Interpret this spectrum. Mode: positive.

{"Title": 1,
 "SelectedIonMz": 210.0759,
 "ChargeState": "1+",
 "peak_list": {"122.0199": 14, "140.0329": [57, "C6H6NO3+ (loss of C4H6O)"], "152.0687": [7, "C8H10NO2+ (loss of C2H2O2)"], "163.0688": 7, "164.0348": [7, "C8H6NO3+ (loss of C2H6O)"], "167.0919": 9, "168.0245": 8, "182.0800": [100, "C9H12NO3+ (loss of CO)"], "183.0792": 18, "193.0739": 7}}
Interpretation: Ion C10H12NO4+, likely [M+H]+ of C10H11NO4; structure open. RT = 3.4 min.
Possible structures for C10H11NO4 [M+H]+ (probability): 5-propoxycarbonylpyridine-2-carboxylic acid, CCCOC(=O)c1ccc(C(=O)O)nc1 (in silico), p=9%; 6-propoxycarbonylpyridine-3-carboxylic acid, CCCOC(=O)c1ccc(C(=O)O)cn1, p=5%; other, p=86%

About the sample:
Source given for the study: animalia
Instrument: maXis
Preparation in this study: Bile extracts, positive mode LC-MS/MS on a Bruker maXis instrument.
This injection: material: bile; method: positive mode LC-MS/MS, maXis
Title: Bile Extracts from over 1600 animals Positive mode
